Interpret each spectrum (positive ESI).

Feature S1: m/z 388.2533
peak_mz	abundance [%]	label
73.0649	2.3
87.0440	2.3
89.0598	100.0	C4H9O2+ (*CCOCCO)
133.0859	67.1	C6H13O3+ (*CCOCCOCCO)
177.1121	17.2	C8H17O4+ (*CCOCCOCCOCCO)
371.2285	19.4	C16H35O9+ (loss of NH3)
Annotation: [M+NH4]+ of C16H34O9: Octaethylene glycol, OCCOCCOCCOCCOCCOCCOCCOCCO. Likely class: Organooxygen compounds. RT = 538 s.
Possible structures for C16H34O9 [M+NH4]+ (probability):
Octaethylene glycol, OCCOCCOCCOCCOCCOCCOCCOCCO 0.90
none of these 0.10

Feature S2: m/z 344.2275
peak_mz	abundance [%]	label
87.0441	4.9	C4H7O2+
89.0598	100.0	C4H9O2+ (*CCOCCO)
105.0335	6.6	C7H5O+
133.0859	60.1	C6H13O3+ (*CCOCCOCCO)
163.0755	6.4	C10H11O2+ (loss of C4H23NO6)
177.1123	17.6	C8H17O4+ (*CCOCCOCCOCCO)
239.1489	2.3
327.2012	24.5	C14H31O8+ (loss of NH3)
Annotation: [M+NH4]+ of C14H30O8: heptaethylene glycol, OCCOCCOCCOCCOCCOCCOCCO. Likely class: Organooxygen compounds. RT = 536 s.
Possible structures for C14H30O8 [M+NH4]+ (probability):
heptaethylene glycol, OCCOCCOCCOCCOCCOCCOCCO 0.96
none of these 0.04

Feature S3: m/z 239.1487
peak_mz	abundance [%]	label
59.0495	2.3
73.0287	9.0	C3H5O2+ (loss of C7H18O4)
87.0441	2.0
89.0597	100.0	C4H9O2+ (loss of C6H14O4)
105.0334	5.1	C7H5O+ (loss of C3H18O5)
107.0702	3.4
133.0858	42.5	C6H13O3+ (loss of C4H10O3)
151.0961	3.5
163.0754	4.0
177.1120	4.6	C8H17O4+ (loss of C2H6O2)
195.1227	14.7	C8H19O5+ (loss of C2H4O)
239.1483	7.8	C10H23O6+ (precursor)
Annotation: Composition C10H23O6+; not identified further. Likely class: Organooxygen compounds. May be an in-source fragment. RT = 543 s

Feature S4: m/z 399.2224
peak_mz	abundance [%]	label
71.0858	2.0
73.0287	88.4	C3H5O2+
85.1015	2.8
87.0444	2.1
89.0597	100.0	C4H9O2+
101.0597	2.2
133.0860	39.9	C6H13O3+
147.0647	2.4
177.1116	6.3	C8H17O4+
Annotation: Ion C17H35O10+, likely [M+H]+ of C17H34O10; structure open. RT = 534 s.
Possible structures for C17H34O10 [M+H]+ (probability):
O=COCCOCCOCCOCCOCCOCCOCCOCCO (in silico) 0.17
O=C(O)CCOCCOCCOCCOCCOCCOCCOCCO 0.15
none of these 0.68

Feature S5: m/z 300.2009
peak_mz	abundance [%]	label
87.0443	5.1	C4H7O2+
89.0597	100.0	C4H9O2+ (*CCOCCO)
133.0859	49.6	C6H13O3+ (*CCOCCOCCO)
177.1123	12.5
195.1238	4.1	C8H19O5+ (*OCCOCCOCCOCCO)
239.1507	2.1
283.1746	42.8	C12H27O7+ (loss of NH3)
Annotation: [M+NH4]+ of C12H26O7: Hexaethylene glycol, OCCOCCOCCOCCOCCOCCO. Likely class: Organooxygen compounds. RT = 535 s.
Possible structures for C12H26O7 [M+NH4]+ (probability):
Hexaethylene glycol, OCCOCCOCCOCCOCCOCCO 0.95
none of these 0.05

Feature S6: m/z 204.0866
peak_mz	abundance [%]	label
55.9349	2.6
60.0448	100.0	C2H6NO+ (loss of C6H8O4)
68.0497	3.6
73.0286	2.7
84.0445	8.4	C4H6NO+ (loss of C4H8O4)
85.0285	7.7	C4H5O2+ (loss of C4H9NO3)
96.0444	14.8	C5H6NO+ (loss of C3H8O4)
97.0285	10.6	C5H5O2+ (loss of C3H9NO3)
97.1013	5.0	C7H13+ (loss of CHNO5)
99.0439	3.4
105.9350	2.6
110.0601	4.2	C6H8NO+ (loss of C2H6O4)
114.0550	17.9	C5H8NO2+ (loss of C3H6O3)
125.0961	5.3
126.0550	12.6	C6H8NO2+ (loss of C2H6O3)
127.0388	2.7
128.9506	5.1
138.0549	4.4	C7H8NO2+ (loss of CH6O3)
144.0657	2.4
145.0494	3.7
146.9615	3.0
156.0656	2.4
163.9402	11.5
168.0656	7.0	C8H10NO3+ (loss of 2 H2O)
181.9507	6.7
186.0763	3.7
204.0867	32.6	C8H14NO5+ (precursor)
Annotation: Composition C8H14NO5+; not identified further. RT = 535 s

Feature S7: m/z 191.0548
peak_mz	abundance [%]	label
55.0184	6.0	C3H3O+ (loss of C4H8O5)
57.0341	3.1
69.0338	13.8	C4H5O+ (loss of C3H6O5)
71.0494	6.2	C4H7O+ (loss of C3H4O5)
73.0288	8.9	C3H5O2+ (loss of C4H6O4)
81.0335	15.3	C5H5O+ (loss of C2H6O5)
84.9598	2.2
85.0284	17.1	C4H5O2+ (loss of C3H6O4)
87.0441	6.9	C4H7O2+ (loss of C3H4O4)
97.0284	100.0	C5H5O2+ (loss of C2H6O4)
97.0646	2.1
99.0440	25.8	C5H7O2+ (loss of C2H4O4)
105.9631	4.7
107.0855	2.4
109.0285	14.8	C6H5O2+ (loss of CH6O4)
116.9662	12.6
123.9644	2.3
125.0232	11.5	C6H5O3+ (loss of CH6O3)
127.0389	33.4	C6H7O3+ (loss of CH2O2 + H2O)
131.9298	10.8
133.1014	5.4
139.9820	20.5
145.0500	3.0
149.9406	25.6
163.0274	5.0
166.9432	2.1
167.9512	2.4
167.9771	37.5
168.9398	5.8
173.0448	5.1	C7H9O5+ (loss of H2O)
Annotation: Composition C7H11O6+; not identified further. RT = 544 s

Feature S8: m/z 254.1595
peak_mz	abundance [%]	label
55.9348	2.0
57.0702	2.0
59.0497	4.3	C3H7O+ (loss of C7H17NO5)
73.0286	5.7	C3H5O2+ (loss of C7H19NO4)
84.9599	4.4
87.0441	100.0	C4H7O2+ (loss of C6H17NO4)
89.0598	2.0
103.0390	3.9
131.0703	15.3	C6H11O3+ (loss of C4H13NO3)
151.0962	2.5
183.9119	4.7
201.9223	4.3
213.9223	26.5
219.1223	10.3	C10H19O5+ (loss of H2O + NH3)
231.9329	4.8
236.9391	2.1
237.1336	2.1
Annotation: Ion C10H24NO6+, likely [M+NH4]+ of C10H20O6; structure open. RT = 541 s.
Possible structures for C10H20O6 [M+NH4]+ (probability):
O=CCOCCOCCOCCOCCO 0.15
2-[2-[2-(2-hydroxyethoxy)ethoxy]ethoxy]ethyl acetate, CC(=O)OCCOCCOCCOCCO (in silico) 0.03
none of these 0.82

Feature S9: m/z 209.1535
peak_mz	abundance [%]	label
55.0184	7.9	C3H3O+ (loss of C10H18O)
59.0496	18.8	C3H7O+ (loss of C10H14O)
69.0338	8.8	C4H5O+ (loss of C9H16O)
71.0495	17.4	C4H7O+ (loss of C9H14O)
73.0286	6.5	C3H5O2+ (loss of C10H16)
87.0442	100.0	C4H7O2+ (loss of C9H14)
89.0598	23.2
93.0698	9.5	C7H9+ (loss of C6H12O2)
99.0440	21.6	C5H7O2+ (loss of C8H14)
99.0807	8.9	C6H11O+ (loss of C7H10O)
103.0388	8.7
103.0752	14.4	C5H11O2+ (loss of C8H10)
107.0856	7.2	C8H11+ (loss of C5H10O2)
109.0283	6.2	C6H5O2+ (loss of C7H16)
109.0648	17.5	C7H9O+ (loss of C6H12O)
109.1015	8.8	C8H13+ (loss of C5H8O2)
121.0649	13.9	C8H9O+ (loss of C5H12O)
121.1010	6.9	C9H13+ (loss of C4H8O2)
123.0801	25.2	C8H11O+ (loss of C5H10O)
125.0958	6.2	C8H13O+ (loss of C5H8O)
133.1011	22.0	C10H13+ (loss of C3H8O2)
135.0805	7.4	C9H11O+ (loss of C4H10O)
145.1009	9.4	C11H13+ (loss of C2H8O2)
149.0966	7.5	C10H13O+ (loss of C3H8O)
149.1326	6.9	C11H17+ (loss of C2H4O2)
151.1119	19.7	C10H15O+ (loss of C3H6O)
163.1115	9.4	C11H15O+ (loss of C2H6O)
163.1476	6.2	C12H19+ (loss of CH2O2)
175.0966	48.2
177.0544	9.3
185.9283	16.1
190.1078	7.1
191.0703	7.4
191.1068	7.1
203.9391	43.3
209.1541	26.5	C13H21O2+ (precursor)
Annotation: Ion C13H21O2+, likely [M+H]+ of C13H20O2; structure open. RT = 533 s

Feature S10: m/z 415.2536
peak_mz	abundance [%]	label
73.0286	10.1
87.0441	7.6	C4H7O2+
89.0597	100.0	C4H9O2+
133.0859	54.3	C6H13O3+
177.1122	12.3	C8H17O4+
371.2284	3.2	C16H35O9+ (loss of C2H4O)
Annotation: Level 3: C18H38O10 | [M+H]+ | Nonaethylene glycol or isomer | OCCOCCOCCOCCOCCOCCOCCOCCOCCO. Compound class: Organooxygen compounds. RT = 536 s

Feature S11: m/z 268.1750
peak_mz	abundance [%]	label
73.0287	100.0	C3H5O2+ (loss of C8H21NO4)
74.0320	2.0
80.9481	2.0
89.0597	83.5	C4H9O2+ (loss of C7H17NO4)
90.0632	7.9
99.0442	2.9
133.0859	39.8	C6H13O3+ (loss of C5H13NO3)
134.0890	3.1
151.0965	2.4
177.1134	4.6
195.1226	19.6	C8H19O5+ (loss of C3H7NO)
209.1174	2.7
221.9055	2.4
223.1178	3.0
239.1496	9.5	C10H23O6+ (loss of CH3N)
Annotation: Ion C11H26NO6+, likely [M+NH4]+ of C11H22O6; structure open. RT = 544 s.
Possible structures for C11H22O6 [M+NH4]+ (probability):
CCOCCOCCOCCOCCOC=O (in silico) 0.10
3-[2-[2-[2-(2-hydroxyethoxy)ethoxy]ethoxy]ethoxy]propanal, O=CCCOCCOCCOCCOCCO 0.09
2-[2-[2-[2-(oxiran-2-ylmethoxy)ethoxy]ethoxy]ethoxy]ethanol, OCCOCCOCCOCCOCC1CO1 0.04
none of these 0.77

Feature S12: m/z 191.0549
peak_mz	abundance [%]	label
53.0391	2.2
55.0184	7.9	C3H3O+ (loss of C4H8O5)
57.0340	5.4	C3H5O+ (loss of C4H6O5)
69.0337	17.2	C4H5O+ (loss of C3H6O5)
71.0494	5.4	C4H7O+ (loss of C3H4O5)
73.0286	8.2	C3H5O2+ (loss of C4H6O4)
81.0336	17.2	C5H5O+ (loss of C2H6O5)
84.9598	2.6
85.0285	19.0	C4H5O2+ (loss of C3H6O4)
87.0440	6.4	C4H7O2+ (loss of C3H4O4)
97.0284	100.0	C5H5O2+ (loss of C2H6O4)
99.0439	21.4	C5H7O2+ (loss of C2H4O4)
105.9629	2.5
109.0285	15.4	C6H5O2+ (loss of CH6O4)
113.9636	2.5
116.9661	10.4
125.0236	12.6	C6H5O3+ (loss of CH6O3)
127.0389	31.1	C6H7O3+ (loss of CH2O2 + H2O)
131.9295	8.2
133.1010	4.7
139.9821	14.6
145.0496	4.4	C6H9O4+ (loss of CH2O2)
149.9404	19.9
163.0274	2.7
166.9435	4.5
167.9772	24.8
168.9403	6.9
173.0445	4.8	C7H9O5+ (loss of H2O)
Annotation: Composition C7H11O6+; not identified further. RT = 534 s

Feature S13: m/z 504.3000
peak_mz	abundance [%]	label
54.0369	2.2
70.0922	2.4
73.0287	36.8	C3H5O2+
87.0439	4.3	C4H7O2+
89.0597	100.0	C4H9O2+
90.0626	3.5
109.8960	3.4
133.0859	54.2	C6H13O3+
162.9780	3.0
177.1123	14.1	C8H17O4+
179.8260	3.1
280.0497	2.9
Annotation: Ion C21H46NO12+, likely [M+NH4]+ of C21H42O12; structure open. Likely class: Carboxylic acids and derivatives. RT = 542 s

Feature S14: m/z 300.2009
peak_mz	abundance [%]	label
87.0441	3.9
88.0477	2.0
89.0597	100.0	C4H9O2+ (*CCOCCO)
133.0859	57.1	C6H13O3+ (*CCOCCOCCO)
177.1122	15.5
239.1479	4.1	C10H23O6+ (*OCCOCCOCCOCCOCCO)
283.1746	37.4	C12H27O7+ (loss of NH3)
Annotation: [M+NH4]+ of C12H26O7: Hexaethylene glycol, OCCOCCOCCOCCOCCOCCO. Likely class: Organooxygen compounds. RT = 546 s.
Possible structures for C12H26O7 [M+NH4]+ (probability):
Hexaethylene glycol, OCCOCCOCCOCCOCCOCCO 0.95
none of these 0.05

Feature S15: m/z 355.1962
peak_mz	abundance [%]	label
73.0287	93.0	C3H5O2+
87.0446	4.9	C4H7O2+
89.0597	100.0	C4H9O2+
133.0858	57.2	C6H13O3+
177.1122	9.9	C8H17O4+ (loss of C7H14O5)
283.1760	6.9	C12H27O7+ (loss of C3H4O2)
327.2015	2.8
Annotation: Ion C15H31O9+, likely [M+H]+ of C15H30O9; structure open. RT = 541 s.
Possible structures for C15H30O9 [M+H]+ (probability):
O=COCCOCCOCCOCCOCCOCCOCCO (in silico) 0.22
none of these 0.78

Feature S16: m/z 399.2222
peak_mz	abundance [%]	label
57.0704	2.7
73.0286	100.0	C3H5O2+
87.0440	3.9
89.0597	98.7	C4H9O2+
111.0440	5.4	C6H7O2+
129.0548	3.6
133.0859	52.8	C6H13O3+
147.0656	2.2
177.1123	8.1	C8H17O4+
283.1765	2.3
327.2029	2.2
Annotation: Ion C17H35O10+, likely [M+H]+ of C17H34O10; structure open. RT = 545 s.
Possible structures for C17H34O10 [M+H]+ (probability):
O=COCCOCCOCCOCCOCCOCCOCCOCCO (in silico) 0.17
O=C(O)CCOCCOCCOCCOCCOCCOCCOCCO 0.15
none of these 0.68

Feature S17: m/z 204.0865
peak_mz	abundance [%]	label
55.0548	2.1
60.0448	100.0	C2H6NO+ (loss of C6H8O4)
68.0498	3.6
73.0286	2.3
83.0857	2.2
84.0444	8.8	C4H6NO+ (loss of C4H8O4)
85.0285	8.1	C4H5O2+ (loss of C4H9NO3)
96.0443	15.5	C5H6NO+ (loss of C3H8O4)
97.0285	12.9	C5H5O2+ (loss of C3H9NO3)
97.1013	4.1	C7H13+ (loss of CHNO5)
99.0442	3.7
105.9347	2.1
107.0854	2.2
110.0599	4.6	C6H8NO+ (loss of C2H6O4)
114.0550	23.5	C5H8NO2+ (loss of C3H6O3)
125.0962	5.5
126.0550	14.3	C6H8NO2+ (loss of C2H6O3)
127.0388	3.1
128.9510	4.4
138.0547	5.5	C7H8NO2+ (loss of CH6O3)
145.0500	4.2	C6H9O4+ (loss of C2H5NO)
146.9605	2.5
156.0655	2.2
163.9403	8.6
168.0657	6.6	C8H10NO3+ (loss of 2 H2O)
181.9504	3.4
186.0760	3.7
204.0867	33.3	C8H14NO5+ (precursor)
Annotation: Composition C8H14NO5+; not identified further. RT = 546 s

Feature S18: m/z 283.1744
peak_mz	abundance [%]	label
73.0287	8.7
87.0441	6.2	C4H7O2+ (loss of C8H20O5)
89.0597	100.0	C4H9O2+ (*CCOCCO)
107.0704	2.3
133.0859	46.6	C6H13O3+ (*CCOCCOCCO)
151.0965	2.2	C6H15O4+ (*OCCOCCOCCO)
177.1121	8.2	C8H17O4+ (*CCOCCOCCOCCO)
195.1229	2.2	C8H19O5+ (*OCCOCCOCCOCCO)
239.1489	18.4	C10H23O6+ (loss of C2H4O)
283.1748	5.0	C12H27O7+ (precursor)
Annotation: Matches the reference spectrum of Hexaethylene glycol. Formula C12H26O7, ion [M+H]+, structure OCCOCCOCCOCCOCCOCCO. RT = 536 s

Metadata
Source given for the study: environmental samples
Instrument: Q Exactive
Preparation in this study: C18 reversed-phase UHPLC on a Thermo Q Exactive, positive-mode data-dependent LC-MS/MS.
Method: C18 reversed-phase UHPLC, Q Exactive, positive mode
Study: EMP 500 Metabolomics
Tags: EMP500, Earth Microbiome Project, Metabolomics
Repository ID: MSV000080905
